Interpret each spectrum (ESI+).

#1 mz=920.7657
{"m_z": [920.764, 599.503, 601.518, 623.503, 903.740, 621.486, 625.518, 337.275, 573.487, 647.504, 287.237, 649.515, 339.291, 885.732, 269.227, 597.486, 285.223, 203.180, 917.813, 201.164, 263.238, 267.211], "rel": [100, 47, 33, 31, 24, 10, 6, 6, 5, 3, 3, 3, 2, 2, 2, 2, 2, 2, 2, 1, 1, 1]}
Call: Level 3: TG 56:8 | C59H98O6 | [M+NH4]+. tR 603 s.
Assigned peaks: 920.764 C59H102NO6+ (precursor) | 903.740 C59H99O6+ | 885.732 C59H97O5+ | 647.504 C43H67O4+ | 625.518 C41H69O4+ | 623.503 C41H67O4+ | 621.486 C41H65O4+ | 601.518 C39H69O4+ | 599.503 C39H67O4+ | 573.487 C37H65O4+ | 339.291 C21H39O3+ | 337.275 C21H37O3+ | 287.237 C20H31O+ | 269.227 C20H29+

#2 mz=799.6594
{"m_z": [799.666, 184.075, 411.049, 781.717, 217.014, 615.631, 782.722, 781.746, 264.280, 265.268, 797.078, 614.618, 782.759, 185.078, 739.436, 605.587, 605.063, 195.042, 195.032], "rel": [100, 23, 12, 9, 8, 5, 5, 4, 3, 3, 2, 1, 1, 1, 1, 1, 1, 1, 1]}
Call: Unknown. tR 578 s.

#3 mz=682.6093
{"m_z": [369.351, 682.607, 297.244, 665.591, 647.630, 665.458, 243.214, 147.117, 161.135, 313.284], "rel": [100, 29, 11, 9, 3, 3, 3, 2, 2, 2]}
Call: [M+NH4]+ of CE 18:2;O, C45H76O3. tR 582 s.
Assigned peaks: 682.607 C45H80NO3+ (precursor) | 665.591 C45H77O3+ | 369.351 C27H45+ | 297.244 C18H33O3+

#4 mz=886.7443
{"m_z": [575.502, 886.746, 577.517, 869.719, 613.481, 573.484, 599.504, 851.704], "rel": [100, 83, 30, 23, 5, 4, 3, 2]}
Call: Best ion formula, uncertain: C55H100NO7+. tR 590 s.
Assigned peaks: 886.746 C55H100NO7+ (precursor) | 869.719 C55H97O7+ | 613.481 C39H65O5+ | 577.517 C37H69O4+ | 575.502 C37H67O4+

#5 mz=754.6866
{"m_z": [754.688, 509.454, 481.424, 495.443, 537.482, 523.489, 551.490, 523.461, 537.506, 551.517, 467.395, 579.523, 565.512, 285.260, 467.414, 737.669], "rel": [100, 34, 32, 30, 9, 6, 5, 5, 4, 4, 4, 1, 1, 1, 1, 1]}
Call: triacylglycerol; TG 43:0; C46H88O6; [M+NH4]+. Sum composition; the individual chains are not resolved. tR 597 s.
Assigned peaks: 754.688 C46H92NO6+ (precursor) | 509.454 C32H61O4+ | 495.443 C31H59O4+ | 481.424 C30H57O4+

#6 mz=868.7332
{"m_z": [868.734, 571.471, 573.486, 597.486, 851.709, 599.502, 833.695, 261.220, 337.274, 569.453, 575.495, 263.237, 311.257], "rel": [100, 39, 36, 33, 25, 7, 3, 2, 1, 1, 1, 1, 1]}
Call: triacylglycerol; TG 52:6; C55H94O6; [M+NH4]+. tR 590 s.
Assigned peaks: 868.734 C55H98NO6+ (precursor) | 851.709 C55H95O6+ | 599.502 C39H67O4+ | 597.486 C39H65O4+ | 573.486 C37H65O4+ | 571.471 C37H63O4+ | 261.220 C18H29O+

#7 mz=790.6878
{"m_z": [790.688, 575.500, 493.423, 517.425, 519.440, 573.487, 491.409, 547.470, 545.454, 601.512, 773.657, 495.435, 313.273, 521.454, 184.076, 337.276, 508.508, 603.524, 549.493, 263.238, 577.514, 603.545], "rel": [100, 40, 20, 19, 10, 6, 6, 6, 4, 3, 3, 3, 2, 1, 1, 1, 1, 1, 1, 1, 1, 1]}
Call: [M+NH4]+ of TG 46:3, C49H88O6 (rule-based lipid annotation). Only the total of carbons and double bonds is known. tR 582 s.
Assigned peaks: 790.688 C49H92NO6+ (precursor) | 573.487 C37H65O4+ | 547.470 C35H63O4+ | 545.454 C35H61O4+ | 519.440 C33H59O4+ | 517.425 C33H57O4+ | 493.423 C31H57O4+ | 491.409 C31H55O4+ | 313.273 C19H37O3+

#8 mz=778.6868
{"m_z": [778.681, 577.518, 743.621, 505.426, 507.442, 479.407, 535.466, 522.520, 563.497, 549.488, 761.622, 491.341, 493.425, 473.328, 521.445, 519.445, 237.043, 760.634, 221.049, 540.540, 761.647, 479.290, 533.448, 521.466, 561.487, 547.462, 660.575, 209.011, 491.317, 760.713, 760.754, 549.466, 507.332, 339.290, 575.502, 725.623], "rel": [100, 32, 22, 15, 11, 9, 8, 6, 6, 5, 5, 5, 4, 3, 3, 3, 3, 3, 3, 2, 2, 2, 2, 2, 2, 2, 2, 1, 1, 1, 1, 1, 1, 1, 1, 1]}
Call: Level 3: TG 45:2 | C48H88O6 | [M+NH4]+. tR 590 s.
Assigned peaks: 577.518 C37H69O4+ | 561.487 C36H65O4+ | 549.488 C35H65O4+ | 540.540 C34H70NO3+ | 521.445 C32H59NO4+• | 519.445 C33H59O4+ | 507.442 C32H59O4+ | 505.426 C32H57O4+ | 493.425 C31H57O4+ | 479.407 C30H55O4+

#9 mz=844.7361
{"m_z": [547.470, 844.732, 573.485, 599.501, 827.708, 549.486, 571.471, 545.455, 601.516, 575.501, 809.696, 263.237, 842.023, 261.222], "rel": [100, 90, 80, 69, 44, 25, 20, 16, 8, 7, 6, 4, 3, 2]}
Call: Lipid: TG 50:4 (C53H94O6, [M+NH4]+). tR 600 s.
Assigned peaks: 844.732 C53H98NO6+ (precursor) | 827.708 C53H95O6+ | 601.516 C39H69O4+ | 599.501 C39H67O4+ | 575.501 C37H67O4+ | 573.485 C37H65O4+ | 571.471 C37H63O4+ | 549.486 C35H65O4+ | 547.470 C35H63O4+ | 545.455 C35H61O4+ | 263.237 C18H31O+

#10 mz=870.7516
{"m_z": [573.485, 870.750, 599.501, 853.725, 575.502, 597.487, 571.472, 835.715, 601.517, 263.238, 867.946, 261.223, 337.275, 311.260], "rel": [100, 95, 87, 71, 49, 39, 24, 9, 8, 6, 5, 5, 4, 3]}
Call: Level 3: TG 52:5 | C55H96O6 | [M+NH4]+. Only the total of carbons and double bonds is known. tR 602 s.
Assigned peaks: 870.750 C55H100NO6+ (precursor) | 853.725 C55H97O6+ | 835.715 C55H95O5+ | 601.517 C39H69O4+ | 599.501 C39H67O4+ | 597.487 C39H65O4+ | 575.502 C37H67O4+ | 573.485 C37H65O4+ | 571.472 C37H63O4+ | 337.275 C21H37O3+ | 263.238 C18H31O+ | 261.223 C18H29O+

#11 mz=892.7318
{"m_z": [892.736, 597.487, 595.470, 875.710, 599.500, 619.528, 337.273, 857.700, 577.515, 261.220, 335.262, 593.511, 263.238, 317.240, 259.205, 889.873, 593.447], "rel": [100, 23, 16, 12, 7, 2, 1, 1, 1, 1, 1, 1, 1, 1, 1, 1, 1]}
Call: [M+NH4]+ of TG 54:8, C57H94O6 (rule-based lipid annotation). tR 584 s.
Assigned peaks: 892.736 C57H98NO6+ (precursor) | 875.710 C57H95O6+ | 857.700 C57H93O5+ | 619.528 C39H71O5+ | 597.487 C39H65O4+ | 595.470 C39H63O4+ | 337.273 C21H37O3+

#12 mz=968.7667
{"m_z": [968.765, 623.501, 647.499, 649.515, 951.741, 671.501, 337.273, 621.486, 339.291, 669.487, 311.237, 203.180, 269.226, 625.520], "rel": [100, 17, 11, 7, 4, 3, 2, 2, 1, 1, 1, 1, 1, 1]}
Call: Lipid: TG 60:12 (C63H98O6, [M+NH4]+). tR 596 s.
Assigned peaks: 968.765 C63H102NO6+ (precursor) | 951.741 C63H99O6+ | 671.501 C45H67O4+ | 669.487 C45H65O4+ | 623.501 C41H67O4+ | 621.486 C41H65O4+ | 339.291 C21H39O3+ | 337.273 C21H37O3+ | 311.237 C22H31O+

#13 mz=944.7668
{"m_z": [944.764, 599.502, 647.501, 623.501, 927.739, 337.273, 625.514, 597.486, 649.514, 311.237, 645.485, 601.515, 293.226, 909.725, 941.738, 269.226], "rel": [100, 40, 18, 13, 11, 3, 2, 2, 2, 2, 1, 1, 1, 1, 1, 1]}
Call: Lipid: TG 58:10 (C61H98O6, [M+NH4]+). tR 598 s.
Assigned peaks: 944.764 C61H102NO6+ (precursor) | 927.739 C61H99O6+ | 647.501 C43H67O4+ | 623.501 C41H67O4+ | 599.502 C39H67O4+ | 597.486 C39H65O4+ | 337.273 C21H37O3+ | 311.237 C22H31O+

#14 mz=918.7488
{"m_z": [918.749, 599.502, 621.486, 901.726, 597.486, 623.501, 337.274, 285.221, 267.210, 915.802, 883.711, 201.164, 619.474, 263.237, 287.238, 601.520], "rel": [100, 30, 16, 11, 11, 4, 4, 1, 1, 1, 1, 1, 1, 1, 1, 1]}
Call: triacylglycerol; TG 56:9; C59H96O6; [M+NH4]+. Sum composition; the individual chains are not resolved. tR 591 s.
Assigned peaks: 918.749 C59H100NO6+ (precursor) | 901.726 C59H97O6+ | 623.501 C41H67O4+ | 621.486 C41H65O4+ | 599.502 C39H67O4+ | 597.486 C39H65O4+ | 337.274 C21H37O3+ | 285.221 C20H29O+

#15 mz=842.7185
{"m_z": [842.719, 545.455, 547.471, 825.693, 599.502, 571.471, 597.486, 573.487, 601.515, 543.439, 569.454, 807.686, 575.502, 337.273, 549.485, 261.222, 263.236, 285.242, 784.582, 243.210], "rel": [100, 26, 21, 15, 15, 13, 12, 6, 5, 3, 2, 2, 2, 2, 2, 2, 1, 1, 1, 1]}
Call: Level 3: TG 50:5 | C53H92O6 | [M+NH4]+. tR 590 s.
Assigned peaks: 842.719 C53H96NO6+ (precursor) | 825.693 C53H93O6+ | 807.686 C53H91O5+ | 599.502 C39H67O4+ | 597.486 C39H65O4+ | 575.502 C37H67O4+ | 573.487 C37H65O4+ | 571.471 C37H63O4+ | 569.454 C37H61O4+ | 549.485 C35H65O4+ | 547.471 C35H63O4+ | 545.455 C35H61O4+ | 543.439 C35H59O4+ | 337.273 C21H37O3+ | 261.222 C18H29O+

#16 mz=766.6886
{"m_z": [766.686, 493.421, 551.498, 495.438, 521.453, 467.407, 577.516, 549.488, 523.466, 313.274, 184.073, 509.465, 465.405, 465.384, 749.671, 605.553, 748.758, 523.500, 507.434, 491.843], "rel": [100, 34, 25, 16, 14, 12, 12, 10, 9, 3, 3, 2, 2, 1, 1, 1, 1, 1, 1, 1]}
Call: Lipid: TG 44:1 (C47H88O6, [M+NH4]+). tR 595 s.
Assigned peaks: 766.686 C47H92NO6+ (precursor) | 749.671 C47H89O6+ | 549.488 C35H65O4+ | 467.407 C29H55O4+ | 313.274 C19H37O3+

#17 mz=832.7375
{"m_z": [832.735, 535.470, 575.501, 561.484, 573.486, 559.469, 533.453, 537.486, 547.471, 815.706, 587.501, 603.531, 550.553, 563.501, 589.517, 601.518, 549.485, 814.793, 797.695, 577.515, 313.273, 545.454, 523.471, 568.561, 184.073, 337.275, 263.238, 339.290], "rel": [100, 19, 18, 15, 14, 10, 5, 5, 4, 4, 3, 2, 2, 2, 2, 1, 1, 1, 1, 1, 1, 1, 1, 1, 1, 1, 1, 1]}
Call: [M+NH4]+ of TG 49:3, C52H94O6 (rule-based lipid annotation). tR 608 s.
Assigned peaks: 832.735 C52H98NO6+ (precursor) | 601.518 C39H69O4+ | 589.517 C38H69O4+ | 587.501 C38H67O4+ | 575.501 C37H67O4+ | 573.486 C37H65O4+ | 563.501 C36H67O4+ | 550.553 C36H72NO2+ | 549.485 C35H65O4+ | 547.471 C35H63O4+ | 537.486 C34H65O4+ | 535.470 C34H63O4+

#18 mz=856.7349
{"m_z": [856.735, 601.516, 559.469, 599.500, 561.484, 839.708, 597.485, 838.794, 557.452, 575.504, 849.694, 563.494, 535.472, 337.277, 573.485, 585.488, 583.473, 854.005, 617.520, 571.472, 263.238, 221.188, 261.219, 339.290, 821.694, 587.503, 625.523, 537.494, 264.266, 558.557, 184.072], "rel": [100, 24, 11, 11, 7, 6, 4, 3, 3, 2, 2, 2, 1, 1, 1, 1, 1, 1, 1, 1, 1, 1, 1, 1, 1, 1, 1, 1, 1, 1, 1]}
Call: triacylglycerol; TG 51:5; C54H94O6; [M+NH4]+. tR 600 s.
Assigned peaks: 856.735 C54H98NO6+ (precursor) | 839.708 C54H95O6+ | 601.516 C39H69O4+ | 597.485 C39H65O4+ | 585.488 C38H65O4+ | 583.473 C38H63O4+ | 575.504 C37H67O4+ | 573.485 C37H65O4+ | 535.472 C34H63O4+

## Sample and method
Source: Homo sapiens
Method: positive mode
Time: 3 months
Clinical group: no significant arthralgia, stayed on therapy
Treatment: aromatase inhibitor therapy
Material: serum
Project: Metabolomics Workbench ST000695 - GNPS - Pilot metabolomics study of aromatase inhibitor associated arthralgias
